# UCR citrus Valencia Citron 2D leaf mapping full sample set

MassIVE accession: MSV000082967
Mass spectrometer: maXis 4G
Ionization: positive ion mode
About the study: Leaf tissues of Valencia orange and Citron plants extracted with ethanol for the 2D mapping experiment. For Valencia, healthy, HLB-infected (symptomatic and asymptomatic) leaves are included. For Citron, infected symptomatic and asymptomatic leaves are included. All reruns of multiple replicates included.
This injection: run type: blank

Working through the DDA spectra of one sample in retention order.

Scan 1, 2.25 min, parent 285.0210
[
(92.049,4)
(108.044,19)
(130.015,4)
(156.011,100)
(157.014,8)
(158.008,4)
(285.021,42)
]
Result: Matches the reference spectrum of Sulfachloropyridazine. Formula C10H9ClN4O2S, ion [M+H]+, structure Nc1ccc(S(=O)(=O)Nc2ccc(Cl)nn2)cc1. The spectrum does not separate it from Sulfaclozine (Nc1ccc(S(=O)(=O)Nc2cncc(Cl)n2)cc1). Class: Benzene and substituted derivatives.
Assigned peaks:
285.021: C10H10ClN4O2S+ precursor
156.011: C6H6NO2S+
130.015: C4H5ClN3+
108.044: C6H6NO+
92.049: C6H6N+

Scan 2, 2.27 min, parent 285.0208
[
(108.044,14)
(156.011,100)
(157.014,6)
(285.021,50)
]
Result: C10H9ClN4O2S, seen as [M+H]+; assigned to Sulfachloropyridazine, Nc1ccc(S(=O)(=O)Nc2ccc(Cl)nn2)cc1. Class: Benzene and substituted derivatives.
Assigned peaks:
285.021: C10H10ClN4O2S+ precursor
156.011: C6H6NO2S+ (piece *S(=O)(=O)c1ccc(N)cc1)
108.044: C6H6NO+
Chance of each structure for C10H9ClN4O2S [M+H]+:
91% Sulfachloropyridazine, Nc1ccc(S(=O)(=O)Nc2ccc(Cl)nn2)cc1
4% Sulfaclozine, Nc1ccc(S(=O)(=O)Nc2cncc(Cl)n2)cc1
5% other

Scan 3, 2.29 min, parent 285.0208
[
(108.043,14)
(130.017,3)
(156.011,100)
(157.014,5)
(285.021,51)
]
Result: C10H9ClN4O2S, seen as [M+H]+; assigned to Sulfachloropyridazine, Nc1ccc(S(=O)(=O)Nc2ccc(Cl)nn2)cc1. Class: Benzene and substituted derivatives.
Assigned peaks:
285.021: C10H10ClN4O2S+ precursor
156.011: C6H6NO2S+ (piece *S(=O)(=O)c1ccc(N)cc1)
108.043: C6H6NO+
Chance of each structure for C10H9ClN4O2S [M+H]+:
91% Sulfachloropyridazine, Nc1ccc(S(=O)(=O)Nc2ccc(Cl)nn2)cc1
4% Sulfaclozine, Nc1ccc(S(=O)(=O)Nc2cncc(Cl)n2)cc1
5% other

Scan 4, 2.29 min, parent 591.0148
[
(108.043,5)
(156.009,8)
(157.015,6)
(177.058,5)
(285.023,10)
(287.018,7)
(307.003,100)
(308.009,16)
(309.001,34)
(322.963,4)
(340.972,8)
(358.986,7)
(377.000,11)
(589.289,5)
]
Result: Ion formula C20H18Cl2N8NaO4S2+; adduct and structure open. Class: Benzene and substituted derivatives.

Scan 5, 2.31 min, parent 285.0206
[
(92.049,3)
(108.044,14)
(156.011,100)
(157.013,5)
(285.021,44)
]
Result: C10H9ClN4O2S, seen as [M+H]+; assigned to Sulfachloropyridazine, Nc1ccc(S(=O)(=O)Nc2ccc(Cl)nn2)cc1. Class: Benzene and substituted derivatives.
Assigned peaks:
285.021: C10H10ClN4O2S+ precursor
156.011: C6H6NO2S+ (piece *S(=O)(=O)c1ccc(N)cc1)
108.044: C6H6NO+
Chance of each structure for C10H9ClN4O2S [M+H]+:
91% Sulfachloropyridazine, Nc1ccc(S(=O)(=O)Nc2ccc(Cl)nn2)cc1
4% Sulfaclozine, Nc1ccc(S(=O)(=O)Nc2cncc(Cl)n2)cc1
5% other

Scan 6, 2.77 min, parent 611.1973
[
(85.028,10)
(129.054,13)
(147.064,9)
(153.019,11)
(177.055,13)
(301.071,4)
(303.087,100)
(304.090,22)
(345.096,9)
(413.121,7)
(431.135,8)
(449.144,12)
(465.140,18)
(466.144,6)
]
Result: [M+H]+, C28H34O15, COc1ccc(C2CC(=O)c3c(O)cc(OC4OC(COC5OC(C)C(O)C(O)C5O)C(O)C(O)C4O)cc3O2)cc1O, Hesperidin [level 2] A positional isomer or stereoisomer could give the same spectrum. (Phenylpropanoids and polyketides / Flavonoids).
Assigned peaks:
465.140: C22H25O11+
449.144: C22H25O10+
431.135: C22H23O9+
413.121: C22H21O8+
345.096: C18H17O7+
303.087: C16H15O6+
177.055: C10H9O3+
147.064: C6H11O4+
129.054: C6H9O3+
85.028: C4H5O2+

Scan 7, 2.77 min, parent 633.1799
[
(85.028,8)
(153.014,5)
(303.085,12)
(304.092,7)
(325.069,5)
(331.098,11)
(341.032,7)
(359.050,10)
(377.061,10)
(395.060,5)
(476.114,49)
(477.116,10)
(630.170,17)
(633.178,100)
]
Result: [M+Na]+ of C28H34O15: Hesperidin, COc1ccc(C2CC(=O)c3c(O)cc(OC4OC(COC5OC(C)C(O)C(O)C5O)C(O)C(O)C4O)cc3O2)cc1O, or an isomer much like it. Class: Flavonoids.
Assigned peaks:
633.178: C28H34NaO15+ precursor
377.061: C19H14NaO7+
153.014: C5H6NaO4+
85.028: C4H5O2+
Chance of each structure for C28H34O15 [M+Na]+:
35% Hesperidin, COc1ccc(C2CC(=O)c3c(O)cc(OC4OC(COC5OC(C)C(O)C(O)C5O)C(O)C(O)C4O)cc3O2)cc1O
11% Clematin, COc1cc(C2CC(=O)c3c(O)cc(OC4OC(COC5OC(C)C(O)C(O)C5O)C(O)C(O)C4O)cc3O2)ccc1O
7% Neohesperidin, COc1ccc(C2CC(=O)c3c(O)cc(OC4OC(CO)C(O)C(O)C4OC4OC(C)C(O)C(O)C4O)cc3O2)cc1O
5% COc1cc(C2CC(=O)c3c(O)cc(OC4OC(CO)C(O)C(O)C4OC4OC(C)C(O)C(O)C4O)cc3O2)ccc1O
3% COc1ccc(C2CC(=O)c3c(O)cc(OC4OC(C(O)C5OC(C)C(O)C(O)C5O)C(O)C(O)C4O)cc3O2)cc1O
39% other

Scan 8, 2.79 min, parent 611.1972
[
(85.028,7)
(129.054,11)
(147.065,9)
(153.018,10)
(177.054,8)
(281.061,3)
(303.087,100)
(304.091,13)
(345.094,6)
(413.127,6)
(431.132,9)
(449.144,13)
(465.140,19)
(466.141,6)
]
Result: C28H34O15, seen as [M+H]+. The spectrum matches Hesperidin, O1C(C)C(O)C(O)C(O)C1OCC1OC(Oc2cc(O)c3c(c2)OC(c2ccc(OC)c(O)c2)CC3=O)C(O)C(O)C1O (MSI level 2). Alternative with the same formula: Neohesperidin (COc1ccc(C2CC(=O)c3c(O)cc(OC4OC(CO)C(O)C(O)C4OC4OC(C)C(O)C(O)C4O)cc3O2)cc1O). Belongs to Phenylpropanoids and polyketides / Flavonoids.
Assigned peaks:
465.140: C22H25O11+
449.144: C22H25O10+
431.132: C22H23O9+
413.127: C15H25O13+
345.094: C18H17O7+
303.087: C16H15O6+
177.054: C10H9O3+
153.018: C7H5O4+
147.065: C6H11O4+
129.054: C6H9O3+
85.028: C4H5O2+

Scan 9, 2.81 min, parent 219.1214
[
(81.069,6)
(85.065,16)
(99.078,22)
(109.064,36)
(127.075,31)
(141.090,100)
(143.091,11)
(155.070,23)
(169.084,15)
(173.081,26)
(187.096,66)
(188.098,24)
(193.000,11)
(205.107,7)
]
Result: Ion C10H19O5+, likely [M+H]+ of C10H18O5; structure open.
Assigned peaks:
205.107: C9H17O5+ (loss of CH2)
187.096: C9H15O4+ (loss of CH4O)
173.081: C8H13O4+ (loss of C2H6O)
169.084: C9H13O3+ (loss of CH6O2)
155.070: C8H11O3+ (loss of C2H8O2)
141.090: C8H13O2+ (loss of C2H6O3)
127.075: C7H11O2+ (loss of C3H8O3)
109.064: C7H9O+
85.065: C5H9O+
81.069: C6H9+

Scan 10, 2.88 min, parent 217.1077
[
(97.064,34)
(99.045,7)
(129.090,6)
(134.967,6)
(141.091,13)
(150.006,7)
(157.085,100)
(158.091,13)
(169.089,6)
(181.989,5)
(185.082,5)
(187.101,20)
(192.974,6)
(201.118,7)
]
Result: Ion formula C10H17O5+; adduct and structure open. This ion alone may not settle the call.
Assigned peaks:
157.085: C8H13O3+ (loss of C2H4O2)
141.091: C8H13O2+ (loss of C2H4O3)
129.090: C7H13O2+ (loss of C3H4O3)
99.045: C5H7O2+
97.064: C6H9O+

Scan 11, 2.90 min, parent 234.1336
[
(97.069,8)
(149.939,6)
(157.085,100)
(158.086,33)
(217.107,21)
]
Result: Ion C10H20NO5+, likely [M+NH4]+ of C10H16O5; structure open.
Assigned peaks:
217.107: C10H17O5+ (loss of NH3)
157.085: C8H13O3+ (loss of C2H7NO2)

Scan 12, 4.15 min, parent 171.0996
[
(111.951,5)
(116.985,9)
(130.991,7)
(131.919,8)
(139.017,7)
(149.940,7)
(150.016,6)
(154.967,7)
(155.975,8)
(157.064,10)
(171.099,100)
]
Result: Not annotated.

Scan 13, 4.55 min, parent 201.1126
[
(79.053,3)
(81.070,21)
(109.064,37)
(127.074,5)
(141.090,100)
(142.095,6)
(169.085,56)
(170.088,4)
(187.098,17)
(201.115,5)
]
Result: Ion C10H17O4+, likely [M+H]+ of C10H16O4; structure open.
Assigned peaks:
169.085: C9H13O3+ (loss of CH4O)
141.090: C8H13O2+ (loss of C2H4O2)
109.064: C7H9O+ (loss of C3H8O3)
81.070: C6H9+
Chance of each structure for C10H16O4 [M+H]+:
21% dimethyl cyclohexanedicarboxylate, COC(=O)C1CCC(C(=O)OC)CC1
8% dimethyl cyclohexane-1,1-dicarboxylate, COC(=O)C1(C(=O)OC)CCCCC1
4% dimethyl (1R,2R)-cyclohexane-1,2-dicarboxylate, COC(=O)C1CCCCC1C(=O)OC
4% dimethyl 3-methylcyclopentane-1,1-dicarboxylate, COC(=O)C1(C(=O)OC)CCC(C)C1
63% other

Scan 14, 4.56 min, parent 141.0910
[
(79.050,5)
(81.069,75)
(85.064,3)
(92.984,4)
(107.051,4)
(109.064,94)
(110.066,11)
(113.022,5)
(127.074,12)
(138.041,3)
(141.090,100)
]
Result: Ion formula C8H13O2+; adduct and structure open.
Assigned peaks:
141.090: C8H13O2+ precursor
127.074: C7H11O2+ (loss of CH2)
109.064: C7H9O+ (loss of CH4O)
81.069: C6H9+ (loss of C2H4O2)

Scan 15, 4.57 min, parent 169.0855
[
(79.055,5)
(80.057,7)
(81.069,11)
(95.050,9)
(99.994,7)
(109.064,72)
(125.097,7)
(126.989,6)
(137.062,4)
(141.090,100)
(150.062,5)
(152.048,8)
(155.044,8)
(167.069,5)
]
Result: Ion formula C9H13O3+; adduct and structure open.
Assigned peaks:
141.090: C8H13O2+ (loss of CO)
125.097: C8H13O+ (loss of CO2)
109.064: C7H9O+ (loss of C2H4O2)
95.050: C6H7O+ (loss of C3H6O2)
81.069: C6H9+ (loss of C3H4O3)
79.055: C6H7+ (loss of C3H6O3)

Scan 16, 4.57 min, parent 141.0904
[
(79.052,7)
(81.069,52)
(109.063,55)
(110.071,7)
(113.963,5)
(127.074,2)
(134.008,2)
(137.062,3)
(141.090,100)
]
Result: Ion formula C8H13O2+; adduct and structure open.
Assigned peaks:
141.090: C8H13O2+ precursor
109.063: C7H9O+ (loss of CH4O)
81.069: C6H9+ (loss of C2H4O2)

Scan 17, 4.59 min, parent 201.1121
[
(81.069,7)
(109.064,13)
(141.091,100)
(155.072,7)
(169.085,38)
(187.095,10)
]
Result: Ion C10H17O4+, likely [M+H]+ of C10H16O4; structure open.
Assigned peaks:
187.095: C9H15O4+ (loss of CH2)
169.085: C9H13O3+ (loss of CH4O)
141.091: C8H13O2+ (loss of C2H4O2)
109.064: C7H9O+ (loss of C3H8O3)
81.069: C6H9+
Chance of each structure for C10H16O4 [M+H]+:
21% dimethyl cyclohexanedicarboxylate, COC(=O)C1CCC(C(=O)OC)CC1
8% dimethyl cyclohexane-1,1-dicarboxylate, COC(=O)C1(C(=O)OC)CCCCC1
4% dimethyl (1R,2R)-cyclohexane-1,2-dicarboxylate, COC(=O)C1CCCCC1C(=O)OC
4% dimethyl 3-methylcyclopentane-1,1-dicarboxylate, COC(=O)C1(C(=O)OC)CCC(C)C1
63% other

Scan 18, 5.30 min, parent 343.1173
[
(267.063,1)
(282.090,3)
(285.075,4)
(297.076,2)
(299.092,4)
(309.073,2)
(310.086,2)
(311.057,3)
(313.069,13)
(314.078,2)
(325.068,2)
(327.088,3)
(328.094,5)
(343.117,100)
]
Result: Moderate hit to Scutellarein tetramethyl ether, COc1ccc(-c2cc(=O)c3c(OC)c(OC)c(OC)cc3o2)cc1; C19H18O6 as [M+H]+. The formula is firmer than the structure. Compound class: Flavonoids.
Assigned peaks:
343.117: C19H19O6+ precursor
327.088: C18H15O6+ (loss of CH4)
313.069: C17H13O6+ (loss of C2H6)
309.073: C18H13O5+ (loss of CH6O)
299.092: C17H15O5+ (loss of C2H4O)
297.076: C17H13O5+ (loss of C2H6O)
285.075: C16H13O5+ (loss of C3H6O)
267.063: C16H11O4+ (loss of C3H8O2)

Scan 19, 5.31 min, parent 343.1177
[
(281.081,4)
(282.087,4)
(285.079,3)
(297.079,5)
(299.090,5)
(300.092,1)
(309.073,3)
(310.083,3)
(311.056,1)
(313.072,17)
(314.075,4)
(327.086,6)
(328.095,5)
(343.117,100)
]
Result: [M+H]+ of C19H18O6: Scutellarein tetramethyl ether, COc1ccc(-c2cc(=O)c3c(OC)c(OC)c(OC)cc3o2)cc1, or an isomer much like it. Class: Flavonoids.
Assigned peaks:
343.117: C19H19O6+ precursor
327.086: C18H15O6+ (loss of CH4)
313.072: C17H13O6+ (loss of C2H6)
309.073: C18H13O5+ (loss of CH6O)
299.090: C17H15O5+ (loss of C2H4O)
281.081: C17H13O4+ (loss of C2H6O2)
Chance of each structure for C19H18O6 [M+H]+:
40% Scutellarein tetramethyl ether, COc1ccc(-c2cc(=O)c3c(OC)c(OC)c(OC)cc3o2)cc1
3% 2-(4-hydroxy-3-methylphenyl)-5,6,7-trimethoxychromen-4-one, COc1cc2oc(-c3ccc(O)c(C)c3)cc(=O)c2c(OC)c1OC
57% other

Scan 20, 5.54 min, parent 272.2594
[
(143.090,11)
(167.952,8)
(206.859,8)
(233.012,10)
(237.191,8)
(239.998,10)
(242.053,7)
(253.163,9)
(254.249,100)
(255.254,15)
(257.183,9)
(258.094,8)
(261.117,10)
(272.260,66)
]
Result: Ion formula C16H34NO2+; adduct and structure open.
Assigned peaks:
272.260: C16H34NO2+ precursor
254.249: C16H32NO+ (loss of H2O)
